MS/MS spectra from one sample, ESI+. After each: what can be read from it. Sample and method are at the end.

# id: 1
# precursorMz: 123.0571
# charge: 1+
51.0224 <0.019> = C4H3+ (C2H4N2O lost)
52.0181 <0.029> = C3H2N+ (C3H5NO lost)
52.0315 <0.029>
53.0386 <0.063> = C4H5+ (C2H2N2O lost)
78.0339 <0.130> = C5H4N+ (CH3NO lost)
79.0402 <0.029>
80.0494 <0.618> = C5H6N+ (HNCO lost)
81.0526 <0.030>
96.0437 <0.178> = C5H6NO+ (HCN lost)
105.0449 <0.018> = C6H5N2+ (H2O lost)
106.0278 <0.035> = C6H4NO+ (NH3 lost)
108.0450 <0.016>
123.0551 <1.000> = C6H7N2O+ (precursor)
-> Putatively Nicotinamide (C6H6N2O, [M+H]+): NC(=O)c1cccnc1. (Organoheterocyclic compounds / Pyridines and derivatives). Elutes at 1.0 min.

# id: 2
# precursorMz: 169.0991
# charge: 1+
56.0499 <0.041> = C3H6N+ (C5H7NO2 lost)
62.9903 <0.041>
70.0651 <1.000> = C4H8N+ (C4H5NO2 lost)
72.0447 <0.204> = C3H6NO+ (C5H7NO lost)
72.0805 <0.063> = C4H10N+ (C4H3NO2 lost)
96.0808 <0.103> = C6H10N+ (C2H3NO2 lost)
97.0079 <0.034>
98.0591 <0.393> = C5H8NO+ (C3H5NO lost)
99.0655 <0.044>
109.0166 <0.075>
109.0513 <0.047>
109.0779 <0.034>
110.0605 <0.049> = C6H8NO+ (C2H5NO lost)
115.0535 <0.034>
121.0734 <0.058>
124.0638 <0.029>
124.0752 <0.044> = C7H10NO+ (CH3NO lost)
125.9886 <0.030>
127.0092 <0.045>
130.0086 <0.042>
133.0745 <0.033>
138.0540 <0.285> = C7H8NO2+ (CH5N lost)
141.1024 <0.118> = C7H13N2O+ (CO lost)
142.1082 <0.036>
151.0856 <0.030>
152.0701 <0.068> = C8H10NO2+ (NH3 lost)
167.0822 <0.035>
169.0966 <0.920> = C8H13N2O2+ (precursor)
-> Composition C8H13N2O2+; not identified further. May be an in-source fragment. Elutes at 1.2 min.

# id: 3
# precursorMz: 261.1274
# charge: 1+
70.0650 <0.340> = C4H8N+ (C10H9NO3 lost)
77.0385 <0.022>
91.0541 <0.229> = C7H7+ (C7H10N2O3 lost)
92.0581 <0.030>
98.0597 <0.235> = C5H8NO+ (C9H9NO2 lost)
99.0629 <0.025>
105.0447 <0.085> = C6H5N2+ (C8H12O3 lost)
107.0491 <1.000> = C7H7O+ (C7H10N2O2 lost)
108.0518 <0.094>
113.0711 <0.052> = C5H9N2O+ (C9H8O2 lost)
114.0550 <0.024>
119.0491 <0.080> = C8H7O+ (C6H10N2O2 lost)
136.0756 <0.858> = C8H10NO+ (C6H7NO2 lost)
137.0786 <0.069>
141.1012 <0.022>
147.0436 <0.045> = C9H7O2+ (C5H10N2O lost)
153.0658 <0.056> = C7H9N2O2+ (C7H8O lost)
154.0728 <0.144> = C7H10N2O2+•
155.0808 <0.249> = C7H11N2O2+ (C7H6O lost)
156.0849 <0.035>
175.0852 <0.029>
188.1064 <0.050> = C12H14NO+ (C2H3NO2 lost)
197.1283 <0.223>
198.1307 <0.022>
203.0799 <0.033>
233.1283 <0.094> = C13H17N2O2+ (CO lost)
245.0934 <0.027>
261.1237 <0.421> = C14H17N2O3+ (precursor)
-> Composition C14H17N2O3+; not identified further. Class: Carboxylic acids and derivatives. May be an in-source fragment. Elutes at 1.4 min.

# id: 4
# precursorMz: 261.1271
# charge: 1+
70.0648 <0.337> = C4H8N+ (C10H9NO3 lost)
79.0536 <0.030>
91.0542 <0.225> = C7H7+ (C7H10N2O3 lost)
95.0500 <0.021>
96.0444 <0.031>
98.0598 <0.207> = C5H8NO+ (C9H9NO2 lost)
105.0448 <0.077> = C6H5N2+ (C8H12O3 lost)
107.0492 <1.000> = C7H7O+ (C7H10N2O2 lost)
108.0528 <0.076>
113.0706 <0.060> = C5H9N2O+ (C9H8O2 lost)
114.0549 <0.027>
119.0490 <0.101> = C8H7O+ (C6H10N2O2 lost)
136.0755 <0.864> = C8H10NO+ (C6H7NO2 lost)
137.0777 <0.064>
147.0436 <0.037>
153.0653 <0.050> = C7H9N2O2+ (C7H8O lost)
154.0732 <0.143> = C7H10N2O2+•
155.0813 <0.201> = C7H11N2O2+ (C7H6O lost)
156.0842 <0.020>
188.1060 <0.027>
197.1280 <0.061>
233.1286 <0.085> = C13H17N2O2+ (CO lost)
261.1235 <0.360> = C14H17N2O3+ (precursor)
-> Composition C14H17N2O3+; not identified further. Class: Carboxylic acids and derivatives. May be an in-source fragment. Elutes at 1.4 min.

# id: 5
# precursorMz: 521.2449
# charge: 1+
70.0650 <0.044> = C4H8N+
107.0490 <0.056> = C7H7O+
136.0756 <0.142> = C8H10NO+
155.0811 <0.052> = C7H11N2O2+
233.1284 <0.020>
261.1238 <1.000> = C14H17N2O3+
262.1264 <0.131>
-> Composition C28H33N4O6+; not identified further. Class: Carboxylic acids and derivatives. Elutes at 1.4 min.

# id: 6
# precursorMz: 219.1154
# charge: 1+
77.0381 <0.020>
85.0391 <0.034>
91.0542 <0.123> = C7H7+ (C5H8N2O2 lost)
93.0698 <0.026>
95.0490 <0.028>
103.0537 <0.295> = C8H7+ (C4H8N2O2 lost)
104.0589 <0.028>
105.0450 <0.072> = C6H5N2+ (C6H10O2 lost)
105.0689 <0.024>
113.0345 <0.053> = C4H5N2O2+ (C8H10 lost)
120.0808 <1.000> = C8H10N+ (C4H5NO2 lost)
121.0846 <0.103>
128.0574 <0.107>
129.0677 <0.021>
134.9564 <0.031>
146.0965 <0.188> = C10H12N+ (C2H3NO2 lost)
147.0995 <0.030>
148.0755 <0.035>
174.0909 <0.042> = C11H12NO+ (CH3NO lost)
191.1182 <0.049> = C11H15N2O+ (CO lost)
219.1117 <0.035> = C12H15N2O2+ (precursor)
-> Likely formula C12H14N2O2 ([M+H]+, ion C12H15N2O2+). Class: Carboxylic acids and derivatives. Elutes at 1.9 min.
Chance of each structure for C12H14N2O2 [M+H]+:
Cyclo(L-Phe-Ala), CC1NC(=O)C(Cc2ccccc2)NC1=O (45%)
something else (55%)

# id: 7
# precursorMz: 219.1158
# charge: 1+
72.0442 <0.027>
91.0544 <0.102> = C7H7+ (C5H8N2O2 lost)
93.0698 <0.034>
103.0541 <0.216> = C8H7+ (C4H8N2O2 lost)
104.0576 <0.024>
105.0448 <0.049> = C6H5N2+ (C6H10O2 lost)
113.0344 <0.064> = C4H5N2O2+ (C8H10 lost)
118.0649 <0.021>
120.0806 <1.000> = C8H10N+ (C4H5NO2 lost)
121.0837 <0.079>
128.0585 <0.086>
129.0691 <0.029>
130.0658 <0.021>
146.0964 <0.150> = C10H12N+ (C2H3NO2 lost)
174.0917 <0.044> = C11H12NO+ (CH3NO lost)
191.1174 <0.041> = C11H15N2O+ (CO lost)
219.1126 <0.034> = C12H15N2O2+ (precursor)
-> Likely formula C12H14N2O2 ([M+H]+, ion C12H15N2O2+). Elutes at 1.9 min.
Chance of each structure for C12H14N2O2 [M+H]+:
Cyclo(L-Phe-Ala), CC1NC(=O)C(Cc2ccccc2)NC1=O (45%)
something else (55%)

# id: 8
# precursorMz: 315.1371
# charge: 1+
120.0800 <0.077> = C8H10N+ (C9H9NO4 lost)
121.0826 <0.025>
125.0713 <0.031>
140.0488 <0.037>
167.0592 <0.283> = C11H7N2+ (C6H12O4 lost)
168.0638 <0.026>
169.0757 <0.093> = C11H9N2+ (C6H10O4 lost)
185.0702 <0.169> = C11H9N2O+ (C6H10O3 lost)
193.0761 <0.148> = C13H9N2+ (C4H10O4 lost)
194.0807 <0.053>
195.0774 <0.034>
206.0863 <0.036>
207.0908 <0.020>
211.0860 <0.270> = C13H11N2O+ (C4H8O3 lost)
212.0898 <0.046>
235.0837 <0.046>
239.0817 <0.177> = C14H11N2O2+ (C3H8O2 lost)
240.0838 <0.031>
247.0864 <0.024>
265.0977 <0.053> = C16H13N2O2+ (CH6O2 lost)
283.1073 <1.000> = C16H15N2O3+ (CH4O lost)
284.1109 <0.229>
-> Likely formula C17H18N2O4 ([M+H]+, ion C17H19N2O4+). Elutes at 2.3 min.
Chance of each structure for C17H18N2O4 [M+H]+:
COC(CC(=O)c1nccc2c1[nH]c1ccccc12)C(O)CO (in silico) (13%)
something else (87%)

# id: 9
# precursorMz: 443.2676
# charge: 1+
86.0957 <0.021>
120.0826 <0.044>
211.1433 <0.137> = C11H19N2O2+
232.1328 <0.033>
233.1252 <1.000>
234.1284 <0.211>
251.1365 <0.149> = C11H20N2NaO3+ (C11H16N2O lost)
274.1526 <0.095>
-> Composition C22H36N4NaO4+; not identified further. Elutes at 2.5 min.

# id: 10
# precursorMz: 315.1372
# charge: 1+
70.0650 <0.027>
125.0705 <0.151> = C6H9N2O+ (C11H10O3 lost)
132.0437 <0.038>
140.0497 <0.078> = C10H6N+ (C7H13NO4 lost)
146.0595 <0.057> = C9H8NO+ (C8H11NO3 lost)
153.0656 <0.042> = C7H9N2O2+ (C10H10O2 lost)
167.0603 <0.389> = C11H7N2+ (C6H12O4 lost)
168.0642 <0.076>
169.0755 <0.132> = C11H9N2+ (C6H10O4 lost)
174.0550 <0.025>
185.0707 <0.187> = C11H9N2O+ (C6H10O3 lost)
186.0748 <0.027>
193.0756 <0.111> = C13H9N2+ (C4H10O4 lost)
195.0760 <0.284> = C9H11N2O3+ (C8H8O lost)
206.0835 <0.085>
207.0909 <0.060> = C14H11N2+ (C3H8O4 lost)
211.0868 <0.145> = C13H11N2O+ (C4H8O3 lost)
212.0883 <0.027>
219.0922 <0.079> = C15H11N2+ (C2H8O4 lost)
221.0719 <0.026>
235.0860 <0.056> = C15H11N2O+ (C2H8O3 lost)
239.0804 <0.078> = C14H11N2O2+ (C3H8O2 lost)
247.0852 <0.057> = C16H11N2O+ (CH8O3 lost)
265.0970 <0.033>
283.1077 <1.000> = C16H15N2O3+ (CH4O lost)
284.1107 <0.220>
285.1162 <0.028>
298.1149 <0.024>
-> Likely formula C17H18N2O4 ([M+H]+, ion C17H19N2O4+). Elutes at 2.5 min.

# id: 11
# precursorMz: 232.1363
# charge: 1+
55.0172 <0.054> = C3H3O+ (C11H15NO lost)
55.0538 <0.090> = C4H7+ (C10H11NO2 lost)
67.0545 <0.050> = C5H7+ (C9H11NO2 lost)
69.0700 <0.049> = C5H9+ (C9H9NO2 lost)
77.0387 <0.201> = C6H5+ (C8H13NO2 lost)
83.0857 <0.158> = C6H11+ (C8H7NO2 lost)
91.0546 <0.084> = C7H7+ (C7H11NO2 lost)
92.0491 <0.254> = C6H6N+ (C8H12O2 lost)
93.0690 <0.119> = C7H9+ (C7H9NO2 lost)
94.0649 <0.832> = C6H8N+ (C8H10O2 lost)
95.0489 <0.187> = C6H7O+ (C8H11NO lost)
95.0863 <0.068> = C7H11+ (C7H7NO2 lost)
104.0496 <0.311> = C7H6N+ (C7H12O2 lost)
105.0448 <0.729>
106.0631 <0.049>
111.0802 <0.127> = C7H11O+ (C7H7NO lost)
118.0655 <0.086> = C8H8N+ (C6H10O2 lost)
120.0444 <1.000> = C7H6NO+ (C7H12O lost)
121.0473 <0.151>
121.0653 <0.057> = C8H9O+ (C6H9NO lost)
132.0794 <0.134> = C9H10N+ (C5H8O2 lost)
139.0747 <0.266> = C8H11O2+ (C6H7N lost)
162.0913 <0.062> = C10H12NO+ (C4H6O lost)
162.1262 <0.052>
186.1293 <0.076>
204.1376 <0.199> = C13H18NO+ (CO lost)
205.1422 <0.107>
214.1207 <0.110> = C14H16NO+ (H2O lost)
-> Composition C14H18NO2+; not identified further. Elutes at 2.9 min.
Chance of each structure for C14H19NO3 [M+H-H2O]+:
8-anilino-8-oxooctanoic acid, O=C(O)CCCCCCC(=O)Nc1ccccc1 (30%)
something else (70%)

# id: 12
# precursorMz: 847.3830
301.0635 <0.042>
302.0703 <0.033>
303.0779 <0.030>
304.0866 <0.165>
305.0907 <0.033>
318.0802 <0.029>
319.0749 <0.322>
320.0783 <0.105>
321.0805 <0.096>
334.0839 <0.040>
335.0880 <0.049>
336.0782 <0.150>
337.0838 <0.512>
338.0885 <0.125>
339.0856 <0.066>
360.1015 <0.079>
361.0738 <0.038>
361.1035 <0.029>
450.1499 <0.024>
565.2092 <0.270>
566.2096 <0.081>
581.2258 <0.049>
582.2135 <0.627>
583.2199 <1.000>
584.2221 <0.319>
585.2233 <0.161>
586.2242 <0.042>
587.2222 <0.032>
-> No confident match or formula. Elutes at 3.1 min.

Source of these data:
Instrument: Xevo G2 Q-Tof
Sample metadata: treatment: SAHA (HDAC inhibitor); run type: medium control
Title: Stachybotrys at
Keywords: spirolactans
